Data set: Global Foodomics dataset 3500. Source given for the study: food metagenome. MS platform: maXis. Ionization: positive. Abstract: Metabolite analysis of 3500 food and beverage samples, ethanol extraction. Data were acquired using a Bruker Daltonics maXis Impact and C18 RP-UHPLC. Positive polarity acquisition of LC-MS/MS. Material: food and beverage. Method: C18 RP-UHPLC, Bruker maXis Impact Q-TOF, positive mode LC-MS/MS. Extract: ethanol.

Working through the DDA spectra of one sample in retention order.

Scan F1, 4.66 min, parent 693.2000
297.0744   2357 = C17H13O5+
327.0846   3550 = C18H15O6+
351.0848   964 = C20H15O6+
393.0963   3042 = C22H17O7+
453.1171   3289 = C24H21O9+
454.1190   996
471.1241   1177 = C24H23O10+
513.1365   1874 = C26H25O11+
531.1482   10000 = C26H27O12+
532.1521   2966
Assignment: C32H37O17+; most likely C32H36O17 as [M+H]+. No structure assigned. Confidence 0.93.

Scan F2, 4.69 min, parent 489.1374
297.0740   5156 = C17H13O5+
298.0803   1473
309.0742   2095 = C18H13O5+
327.0848   10000 = C18H15O6+
328.0878   2185
351.0854   1791 = C20H15O6+
357.0953   1616 = C19H17O7+
453.1166   2505 = C24H21O9+
471.1257   1610 = C24H23O10+
489.1358   1932 = C24H25O11+ precursor
Assignment: C24H25O11+; most likely C24H24O11 as [M+H]+. No structure assigned. Class: Flavonoids. Confidence 0.98.
Chance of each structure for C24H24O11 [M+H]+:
13% COc1ccc(-c2cc(=O)c3c(O)cc(O)c(C4OC(COC(C)=O)C(O)C(O)C4O)c3o2)cc1 (in silico)
87% something else

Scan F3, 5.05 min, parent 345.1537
83.0484   486 = C5H7O+
101.0587   531 = C5H9O2+
111.0435   2045 = C6H7O2+
127.0742   704 = C7H11O2+
155.0690   10000 = C8H11O3+
156.0735   913
173.0798   6733 = C8H13O4+
217.1054   3452 = C10H17O5+
218.1102   482
345.1524   1759 = C16H25O8+ precursor
Assignment: Composition C16H25O8+; not identified further. Confidence 0.92.

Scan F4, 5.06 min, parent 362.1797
111.0436   1578 = C6H7O2+
127.0751   422 = C7H11O2+
155.0693   10000 = C8H11O3+
156.0721   666
173.0804   6548 = C8H13O4+
174.0840   522
217.1061   4651 = C10H17O5+
218.1086   441
345.1530   6323 = C16H25O8+
346.1566   737
Assignment: Composition C16H28NO8+; not identified further. Class: Carboxylic acids and derivatives. Confidence 0.99.

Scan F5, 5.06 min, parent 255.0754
154.0635   1437 = C11H8N+
155.0611   330
181.0747   7617 = C12H9N2+
182.0555   437
182.0758   670
185.0697   330
209.0693   2067 = C13H9N2O+
227.0803   10000 = C13H11N2O2+
228.0867   752
255.0730   637 = C14H11N2O3+ precursor
Assignment: Composition C14H11N2O3+; not identified further. Confidence 1.00.

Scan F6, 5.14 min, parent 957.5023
437.3387   1691 = C30H45O2+
438.3433   660
455.3499   10000 = C30H47O3+
456.3540   2937
457.3584   581
473.3617   3027 = C30H49O4+
474.3626   1064
631.3798   671 = C36H55O9+
632.3884   372
649.3920   483
Assignment: C48H77O19+; most likely C48H76O19 as [M+H]+. No structure assigned. Confidence 0.98.

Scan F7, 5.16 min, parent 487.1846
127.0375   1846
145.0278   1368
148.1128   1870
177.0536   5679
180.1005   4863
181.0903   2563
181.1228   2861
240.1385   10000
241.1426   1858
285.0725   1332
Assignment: No confident match or formula.

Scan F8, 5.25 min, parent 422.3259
104.1082   1013
113.0582   10000 = C6H9O2+
114.0622   795
137.0544   555
141.0533   1327 = C7H9O3+
142.0625   712
215.1441   581 = C15H19O+
277.1770   1135 = C17H25O3+
345.2420   1288 = C22H33O3+
422.3261   4248 = C25H44NO4+ precursor
Assignment: Composition C25H44NO4+; not identified further. Class: Prenol lipids. Confidence 0.99.

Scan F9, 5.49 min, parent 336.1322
201.0553   933 = C12H9O3+
233.0936   1060
244.0854   9243 = C16H10N3+
245.0892   1772
262.0970   10000 = C16H12N3O+
263.0985   1871
272.0788   1471 = C17H10N3O+
290.0905   5610 = C17H12N3O2+
290.1278   1866 = C18H16N3O+
291.0945   1180
Assignment: C19H18N3O3+; most likely C19H17N3O3 as [M+H]+. No structure assigned. Confidence 0.96.

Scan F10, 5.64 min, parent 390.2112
101.0587   759 = C5H9O2+
111.0436   1610 = C6H7O2+
129.0540   1102 = C6H9O3+
155.0691   5498 = C8H11O3+
156.0716   757
173.0800   10000 = C8H13O4+
174.0828   696
245.1385   825 = C12H21O5+
373.1844   4004 = C18H29O8+
374.1886   829
Assignment: C18H32NO8+; most likely C18H28O8 as [M+NH4]+. No structure assigned. Class: Carboxylic acids and derivatives. Confidence 0.98.
Chance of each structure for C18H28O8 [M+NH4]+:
11% O=C1CCCCC(=O)OCCOC(=O)CCCCC(=O)OCCCCO1 (in silico)
89% something else

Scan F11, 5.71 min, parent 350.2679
93.0698   543 = C7H9+
113.0583   1526 = C6H9O2+
137.0595   2544 = C8H9O2+
156.1745   10000 = C10H22N+
157.1789   988
Assignment: Composition C21H36NO3+; not identified further. Confidence 0.96.

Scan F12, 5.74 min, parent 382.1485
111.0445   316
149.0224   3811 = C8H5O3+
150.0253   262
155.0697   3882 = C8H11O3+
193.0484   10000 = C10H9O4+
194.0528   1010
237.0748   8682 = C12H13O5+
238.0773   1095
365.1215   5874 = C18H21O8+
366.1268   1009
Assignment: C18H24NO8+; most likely C18H20O8 as [M+NH4]+. No structure assigned. Class: Carboxylic acids and derivatives. Confidence 0.92.
Chance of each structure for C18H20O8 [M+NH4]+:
15% O=C1CCCCC(=O)OCCOC(=O)c2cccc(c2)C(=O)OCCO1
5% O=C1CCCCC(=O)OCCOC(=O)c2ccccc2C(=O)OCCO1 (in silico)
3% O=C1CCCCC(=O)OCCOC(=O)c2ccc(cc2)C(=O)OCCO1 (in silico)
77% something else
